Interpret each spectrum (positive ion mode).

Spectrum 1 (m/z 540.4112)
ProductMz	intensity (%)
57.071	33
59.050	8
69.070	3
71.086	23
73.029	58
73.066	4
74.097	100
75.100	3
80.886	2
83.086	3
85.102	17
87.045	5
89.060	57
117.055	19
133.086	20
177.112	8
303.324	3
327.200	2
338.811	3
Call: Composition C27H58NO9+; not identified further. Retention time: 10.7 min.
Annotated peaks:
- 57.071 = C4H9+
- 59.050 = C3H7O+
- 71.086 = C5H11+
- 73.029 = C3H5O2+
- 85.102 = C6H13+
- 87.045 = C4H7O2+
- 89.060 = C4H9O2+
- 117.055 = C5H9O3+
- 133.086 = C6H13O3+
- 177.112 = C8H17O4+

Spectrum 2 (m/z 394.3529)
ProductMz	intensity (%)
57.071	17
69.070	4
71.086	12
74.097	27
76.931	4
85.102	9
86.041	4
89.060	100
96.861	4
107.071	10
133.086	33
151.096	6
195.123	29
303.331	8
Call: Composition C21H48NO5+; not identified further. Likely class: Organooxygen compounds. Retention time: 10.8 min.
Annotated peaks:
- 57.071 = C4H9+
- 71.086 = C5H11+
- 85.102 = C6H13+
- 107.071 = C4H11O3+
- 151.096 = C6H15O4+
- 195.123 = C8H19O5+

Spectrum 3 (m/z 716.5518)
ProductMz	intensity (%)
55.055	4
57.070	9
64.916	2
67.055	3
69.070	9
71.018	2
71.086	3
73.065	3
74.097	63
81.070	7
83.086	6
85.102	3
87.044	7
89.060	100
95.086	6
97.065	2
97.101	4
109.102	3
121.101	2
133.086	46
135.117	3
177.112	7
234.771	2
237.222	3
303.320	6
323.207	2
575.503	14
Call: Composition C36H78NO12+; not identified further. Likely class: Organooxygen compounds. Retention time: 10.8 min.
Annotated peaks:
- 57.070 = C4H9+
- 69.070 = C5H9+
- 81.070 = C6H9+
- 83.086 = C6H11+
- 87.044 = C4H7O2+
- 89.060 = C4H9O2+
- 95.086 = C7H11+
- 97.101 = C7H13+
- 133.086 = C6H13O3+
- 177.112 = C8H17O4+

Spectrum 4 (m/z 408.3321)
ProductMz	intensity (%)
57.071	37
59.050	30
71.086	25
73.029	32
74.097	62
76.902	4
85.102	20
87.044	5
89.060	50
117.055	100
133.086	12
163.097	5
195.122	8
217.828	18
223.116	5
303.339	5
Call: Composition C21H46NO6+; not identified further. Retention time: 10.8 min.
Annotated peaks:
- 57.071 = C4H9+
- 59.050 = C3H7O+
- 71.086 = C5H11+
- 73.029 = C3H5O2+
- 85.102 = C6H13+
- 87.044 = C4H7O2+
- 117.055 = C5H9O3+
- 163.097 = C7H15O4+
- 195.122 = C8H19O5+

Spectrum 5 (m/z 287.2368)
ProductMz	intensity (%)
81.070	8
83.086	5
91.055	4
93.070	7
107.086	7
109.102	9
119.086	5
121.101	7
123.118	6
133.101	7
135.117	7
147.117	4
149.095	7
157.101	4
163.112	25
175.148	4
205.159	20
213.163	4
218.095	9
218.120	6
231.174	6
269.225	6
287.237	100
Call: Composition C20H31O+; not identified further. Retention time: 10.9 min.
Annotated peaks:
- 81.070 = C6H9+
- 83.086 = C6H11+
- 91.055 = C7H7+
- 93.070 = C7H9+
- 107.086 = C8H11+
- 109.102 = C8H13+
- 119.086 = C9H11+
- 121.101 = C9H13+
- 123.118 = C9H15+
- 133.101 = C10H13+
- 135.117 = C10H15+
- 147.117 = C11H15+
- 157.101 = C12H13+
- 163.112 = C11H15O+
- 175.148 = C13H19+
- 205.159 = C14H21O+ loss of C6H10
- 231.174 = C16H23O+ loss of C4H8
- 287.237 = C20H31O+ precursor
Possible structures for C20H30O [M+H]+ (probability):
- C=CC1(C)CCC2=C(CC(=O)C3C(C)(C)CCCC23C)C1: 23%
- C=CC(=C)CCC1C(C)=CC(=O)C2C(C)(C)CCCC12C: 5%
- something else: 72%

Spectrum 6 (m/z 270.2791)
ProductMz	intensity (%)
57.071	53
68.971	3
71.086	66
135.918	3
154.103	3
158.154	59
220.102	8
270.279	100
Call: Likely formula C17H35NO ([M+H]+, ion C17H36NO+). Retention time: 10.9 min.
Annotated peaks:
- 57.071 = C4H9+
- 71.086 = C5H11+
- 158.154 = C9H20NO+
- 270.279 = C17H36NO+ precursor
Possible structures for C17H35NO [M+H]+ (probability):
- N,N-bis(2-ethylhexyl)formamide, CCCCC(CC)CN(C=O)CC(CC)CCCC: 28%
- N,N-dioctylformamide, CCCCCCCCN(C=O)CCCCCCCC: 6%
- N-octylnonanamide, CCCCCCCCNC(=O)CCCCCCCC: 4%
- something else: 62%

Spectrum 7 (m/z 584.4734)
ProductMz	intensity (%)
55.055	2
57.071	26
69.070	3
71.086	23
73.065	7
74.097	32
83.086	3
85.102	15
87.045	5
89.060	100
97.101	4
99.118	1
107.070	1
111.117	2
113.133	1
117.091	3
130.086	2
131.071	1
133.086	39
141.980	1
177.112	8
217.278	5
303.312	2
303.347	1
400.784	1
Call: Composition C30H66NO9+; not identified further. Retention time: 10.9 min.
Annotated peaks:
- 57.071 = C4H9+
- 71.086 = C5H11+
- 73.065 = C4H9O+
- 85.102 = C6H13+
- 87.045 = C4H7O2+
- 89.060 = C4H9O2+
- 97.101 = C7H13+
- 133.086 = C6H13O3+
- 177.112 = C8H17O4+

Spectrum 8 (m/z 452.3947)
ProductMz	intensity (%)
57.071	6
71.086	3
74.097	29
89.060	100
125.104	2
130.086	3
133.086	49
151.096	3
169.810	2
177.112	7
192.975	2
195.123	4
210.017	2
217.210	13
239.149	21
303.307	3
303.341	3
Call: Composition C24H54NO6+; not identified further. Likely class: Organooxygen compounds. Retention time: 10.9 min.
Annotated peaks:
- 57.071 = C4H9+
- 239.149 = C10H23O6+

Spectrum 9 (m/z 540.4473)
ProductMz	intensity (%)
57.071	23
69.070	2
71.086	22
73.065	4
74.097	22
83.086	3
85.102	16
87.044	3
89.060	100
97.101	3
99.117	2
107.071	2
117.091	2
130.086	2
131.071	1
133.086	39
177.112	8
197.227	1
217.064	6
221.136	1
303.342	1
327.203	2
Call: Composition C28H62NO8+; not identified further. Retention time: 10.9 min.
Annotated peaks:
- 57.071 = C4H9+
- 71.086 = C5H11+
- 73.065 = C4H9O+
- 85.102 = C6H13+

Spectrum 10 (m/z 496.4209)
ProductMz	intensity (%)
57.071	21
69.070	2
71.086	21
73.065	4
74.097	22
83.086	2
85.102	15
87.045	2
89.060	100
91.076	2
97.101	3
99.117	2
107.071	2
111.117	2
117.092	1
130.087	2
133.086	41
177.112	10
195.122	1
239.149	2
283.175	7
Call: Composition C26H58NO7+; not identified further. Likely class: Organooxygen compounds. Retention time: 10.9 min.
Annotated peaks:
- 57.071 = C4H9+
- 71.086 = C5H11+
- 85.102 = C6H13+
- 283.175 = C12H27O7+

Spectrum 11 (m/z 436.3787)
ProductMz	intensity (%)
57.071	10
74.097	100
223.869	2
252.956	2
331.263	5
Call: Composition C27H50NO3+; not identified further. Retention time: 11.0 min.
Annotated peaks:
- 57.071 = C4H9+
- 74.097 = C4H12N+

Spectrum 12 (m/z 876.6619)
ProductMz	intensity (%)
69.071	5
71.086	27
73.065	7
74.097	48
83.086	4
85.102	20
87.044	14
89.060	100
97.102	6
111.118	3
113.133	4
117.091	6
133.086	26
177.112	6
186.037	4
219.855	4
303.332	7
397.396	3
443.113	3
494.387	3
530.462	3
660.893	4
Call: Composition C44H94NO15+; not identified further. Retention time: 11.2 min.
Annotated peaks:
- 69.071 = C5H9+
- 71.086 = C5H11+
- 73.065 = C4H9O+
- 83.086 = C6H11+
- 85.102 = C6H13+
- 87.044 = C4H7O2+
- 89.060 = C4H9O2+
- 97.102 = C7H13+
- 113.133 = C8H17+
- 117.091 = C6H13O2+
- 133.086 = C6H13O3+
- 177.112 = C8H17O4+

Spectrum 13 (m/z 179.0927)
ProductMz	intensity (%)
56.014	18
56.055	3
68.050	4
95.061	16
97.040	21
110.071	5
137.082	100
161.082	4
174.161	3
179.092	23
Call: Composition C8H11N4O+; not identified further. Retention time: 11.3 min.
Annotated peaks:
- 56.014 = C2H2NO+
- 95.061 = C5H7N2+ loss of C3H4N2O
- 97.040 = C4H5N2O+ loss of C4H6N2
- 110.071 = C5H8N3+ loss of C3H3NO
- 137.082 = C6H9N4+ loss of C2H2O
- 161.082 = C8H9N4+ loss of H2O
- 179.092 = C8H11N4O+ precursor

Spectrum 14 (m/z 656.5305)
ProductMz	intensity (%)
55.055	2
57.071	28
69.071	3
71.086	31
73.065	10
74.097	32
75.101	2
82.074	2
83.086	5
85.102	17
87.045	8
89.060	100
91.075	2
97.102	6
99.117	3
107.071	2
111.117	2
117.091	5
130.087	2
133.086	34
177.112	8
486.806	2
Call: Composition C34H74NO10+; not identified further. Retention time: 11.3 min.
Annotated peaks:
- 57.071 = C4H9+
- 71.086 = C5H11+
- 73.065 = C4H9O+
- 83.086 = C6H11+
- 85.102 = C6H13+
- 87.045 = C4H7O2+
- 97.102 = C7H13+
- 117.091 = C6H13O2+

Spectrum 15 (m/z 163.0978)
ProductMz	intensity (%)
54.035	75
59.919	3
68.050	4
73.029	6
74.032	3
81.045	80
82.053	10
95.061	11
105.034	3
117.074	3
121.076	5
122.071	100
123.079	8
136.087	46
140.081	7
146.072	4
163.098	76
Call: Composition C8H11N4+; not identified further. Retention time: 11.3 min.
Annotated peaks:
- 54.035 = C3H4N+
- 81.045 = C4H5N2+ loss of C4H6N2
- 95.061 = C5H7N2+ loss of C3H4N2
- 121.076 = C7H9N2+ loss of CH2N2
- 122.071 = C6H8N3+ loss of C2H3N
- 136.087 = C7H10N3+ loss of HCN
- 163.098 = C8H11N4+ precursor

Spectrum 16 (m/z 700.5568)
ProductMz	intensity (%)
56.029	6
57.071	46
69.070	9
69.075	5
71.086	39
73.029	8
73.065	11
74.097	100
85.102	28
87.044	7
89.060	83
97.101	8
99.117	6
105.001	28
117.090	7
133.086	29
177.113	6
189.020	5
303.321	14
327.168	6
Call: Composition C36H78NO11+; not identified further. Retention time: 11.3 min.
Annotated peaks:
- 57.071 = C4H9+
- 69.070 = C5H9+
- 71.086 = C5H11+
- 73.029 = C3H5O2+
- 73.065 = C4H9O+
- 85.102 = C6H13+
- 87.044 = C4H7O2+
- 89.060 = C4H9O2+
- 97.101 = C7H13+
- 99.117 = C7H15+
- 133.086 = C6H13O3+
- 177.113 = C8H17O4+

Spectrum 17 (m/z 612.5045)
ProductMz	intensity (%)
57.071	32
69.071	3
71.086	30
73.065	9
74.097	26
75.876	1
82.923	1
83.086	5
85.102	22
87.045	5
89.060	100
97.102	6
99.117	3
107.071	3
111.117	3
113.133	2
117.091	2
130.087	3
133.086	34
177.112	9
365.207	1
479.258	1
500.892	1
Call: Composition C32H70NO9+; not identified further. Retention time: 11.3 min.
Annotated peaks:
- 57.071 = C4H9+
- 71.086 = C5H11+
- 73.065 = C4H9O+
- 83.086 = C6H11+
- 85.102 = C6H13+
- 87.045 = C4H7O2+
- 97.102 = C7H13+

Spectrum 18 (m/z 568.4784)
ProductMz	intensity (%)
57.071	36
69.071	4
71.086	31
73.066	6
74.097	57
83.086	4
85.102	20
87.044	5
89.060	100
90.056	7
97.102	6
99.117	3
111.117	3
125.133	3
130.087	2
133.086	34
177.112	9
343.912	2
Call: Composition C30H66NO8+; not identified further. Retention time: 11.3 min.
Annotated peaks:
- 57.071 = C4H9+
- 71.086 = C5H11+
- 73.066 = C4H9O+
- 83.086 = C6H11+
- 85.102 = C6H13+
- 87.044 = C4H7O2+
- 97.102 = C7H13+

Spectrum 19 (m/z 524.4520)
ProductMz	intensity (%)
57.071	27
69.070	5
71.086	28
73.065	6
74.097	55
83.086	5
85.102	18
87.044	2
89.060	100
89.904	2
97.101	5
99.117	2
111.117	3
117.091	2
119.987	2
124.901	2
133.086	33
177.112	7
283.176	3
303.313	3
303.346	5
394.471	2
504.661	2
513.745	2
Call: Composition C28H62NO7+; not identified further. Likely class: Organooxygen compounds. Retention time: 11.3 min.
Annotated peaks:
- 57.071 = C4H9+
- 69.070 = C5H9+
- 71.086 = C5H11+
- 73.065 = C4H9O+
- 83.086 = C6H11+
- 85.102 = C6H13+
- 97.101 = C7H13+

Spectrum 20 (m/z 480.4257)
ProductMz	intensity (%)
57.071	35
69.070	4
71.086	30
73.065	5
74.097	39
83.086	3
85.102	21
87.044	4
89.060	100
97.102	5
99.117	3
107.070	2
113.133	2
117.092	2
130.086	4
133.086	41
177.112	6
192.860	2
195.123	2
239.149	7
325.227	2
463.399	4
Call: Composition C26H58NO6+; not identified further. Retention time: 11.4 min.
Annotated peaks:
- 57.071 = C4H9+
- 71.086 = C5H11+
- 73.065 = C4H9O+
- 85.102 = C6H13+
- 97.102 = C7H13+
- 239.149 = C10H23O6+

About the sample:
Source given for the study: environmental samples
Acquired on: Q Exactive HF
Preparation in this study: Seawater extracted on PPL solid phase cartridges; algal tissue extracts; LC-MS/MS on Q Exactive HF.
Extract: PPL solid phase extraction
Setting: kelp forest site 1
Water position: Benthos
Material: seawater dissolved organic matter
Project: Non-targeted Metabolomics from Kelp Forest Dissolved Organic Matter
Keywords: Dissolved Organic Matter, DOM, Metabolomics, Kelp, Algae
